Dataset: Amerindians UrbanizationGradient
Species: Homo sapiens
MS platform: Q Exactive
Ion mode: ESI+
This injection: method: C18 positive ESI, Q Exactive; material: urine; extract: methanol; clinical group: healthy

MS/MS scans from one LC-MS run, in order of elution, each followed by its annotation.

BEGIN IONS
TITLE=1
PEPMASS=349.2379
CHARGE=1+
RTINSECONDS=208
81.070 426 C6H9+
95.086 287 C7H11+
107.086 211 C8H11+
109.101 215 C8H13+
121.101 198 C9H13+
122.027 373
130.050 336
131.086 193 C10H11+
135.117 219 C10H15+
159.117 194 C12H15+ loss of C9H18O4
164.038 295
295.204 262 C21H27O+ loss of 3 H2O
313.215 371 C21H29O2+ loss of 2 H2O
331.227 999 C21H31O3+ loss of H2O
END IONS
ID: The ion is C21H33O4+.
Structure candidates for C21H32O4 [M+H]+, most likely first: CC(=O)C1(O)CCC2C3CCC4CC(O)CCC4(C)C3C(=O)CC21C 8%; Alfadolone, CC12CC(=O)C3C(CCC4CC(O)CCC43C)C1CCC2C(=O)CO 8%; Ataprost, O=C(O)CCCC=C1CC2CC(O)C(C=CC(O)C3CCCC3)C2C1 7%; not listed 77%

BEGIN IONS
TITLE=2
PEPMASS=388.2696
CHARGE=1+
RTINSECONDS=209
60.081 209 C3H10N+
81.070 117 C6H9+
85.029 999 C4H5O2+
95.086 90 C7H11+
107.086 55 C8H11+
144.102 57 C7H14NO2+
163.148 133 C12H19+
173.133 71 C13H17+
181.159 87 C12H21O+
209.154 120 C13H21O2+ loss of C7H17NO4
245.175 143 C13H25O4+ loss of C7H13NO2
283.190 118 C16H27O4+ loss of C4H11NO2
329.196 75 C17H29O6+ loss of C3H9N
388.270 825 C20H38NO6+ (precursor)
END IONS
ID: acylcarnitine; CAR 13:1;O2; C20H37NO6; [M+H]+.

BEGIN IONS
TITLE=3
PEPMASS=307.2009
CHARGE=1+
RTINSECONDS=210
83.086 44 C6H11+
122.097 347 C8H12N+ loss of C9H15NO3
126.091 72 C7H12NO+ loss of C10H15NO2
164.107 104 C10H14NO+ loss of C7H13NO2
182.118 999 C10H16NO2+ loss of C7H11NO
183.121 32
247.181 195 C15H23N2O+ loss of C2H4O2
289.191 20
307.201 102 C17H27N2O3+ (precursor)
END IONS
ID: Best ion formula, uncertain: C17H27N2O3+.

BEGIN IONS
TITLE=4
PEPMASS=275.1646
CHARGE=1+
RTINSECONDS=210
81.070 72 C6H9+ loss of C11H14O3
95.086 43 C7H11+ loss of C10H12O3
137.060 386 C8H9O2+ loss of C9H14O
149.060 85 C9H9O2+ loss of C8H14O
163.076 263 C10H11O2+ loss of C7H12O
175.076 53 C11H11O2+ loss of C6H12O
177.091 999 C11H13O2+ loss of C6H10O
178.095 53
189.091 144 C12H13O2+ loss of C5H10O
191.107 97 C12H15O2+ loss of C5H8O
201.091 67 C13H13O2+ loss of C4H10O
247.169 42 C16H23O2+ loss of CO
257.154 130 C17H21O2+ loss of H2O
275.164 156 C17H23O3+ (precursor)
END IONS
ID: The ion is C17H23O3+.

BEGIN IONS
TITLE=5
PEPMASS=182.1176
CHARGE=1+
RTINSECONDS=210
55.018 25
105.034 74 C7H5O+ loss of C3H11NO
106.037 165
108.081 25
119.086 20
122.097 999 C8H12N+ loss of C2H4O2
123.099 46
135.080 22
136.112 25
164.107 109 C10H14NO+ loss of H2O
182.118 542 C10H16NO2+ (precursor)
END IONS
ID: The ion is C10H16NO2+.

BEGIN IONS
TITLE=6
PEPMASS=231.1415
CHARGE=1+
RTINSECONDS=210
61.011 515 C2H5S+ loss of C10H18O2
69.070 845 C5H9+ loss of C7H14O2S
81.070 215 C6H9+ loss of C6H14O2S
83.086 197 C6H11+ loss of C6H12O2S
93.070 308 C7H9+ loss of C5H14O2S
95.086 272 C7H11+ loss of C5H12O2S
97.065 381 C6H9O+ loss of C6H14OS
107.086 356 C8H11+ loss of C4H12O2S
109.101 145 C8H13+ loss of C4H10O2S
111.080 115 C7H11O+ loss of C5H12OS
111.117 150 C8H15+ loss of C4H8O2S
135.117 999 C10H15+ loss of C2H8O2S
153.127 649 C10H17O+ loss of C2H6OS
171.138 111 C10H19O2+ loss of C2H4S
END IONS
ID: The ion is C12H23O2S+.

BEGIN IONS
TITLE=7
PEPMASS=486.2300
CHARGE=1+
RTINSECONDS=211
85.029 142 C4H5O2+
137.060 320 C8H9O2+
141.018 224 C6H5O4+
149.060 80 C9H9O2+
161.060 118 C10H9O2+
163.076 162 C10H11O2+
177.091 999 C11H13O2+
189.091 116 C12H13O2+
201.091 53 C13H13O2+
247.169 128 C16H23O2+
257.154 316 C17H21O2+
275.164 819 C17H23O3+
277.070 56
293.174 131 C17H25O4+ loss of C6H11NO6
END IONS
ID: Likely formula C23H32O10 ([M+NH4]+, ion C23H36NO10+).

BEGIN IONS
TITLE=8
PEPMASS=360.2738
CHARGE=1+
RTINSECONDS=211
60.081 134 C3H10N+
81.070 41 C6H9+
83.086 22
85.029 999 C4H5O2+
86.032 25
95.086 48 C7H11+
107.086 23
121.101 29
144.102 34
163.148 63 C12H19+ loss of C7H19NO5
181.159 58 C12H21O+ loss of C7H17NO4
283.190 106 C16H27O4+ loss of C3H11NO
360.275 481 C19H38NO5+ (precursor)
END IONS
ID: Level 3: CAR 12:0;O | C19H37NO5 | [M+H]+.
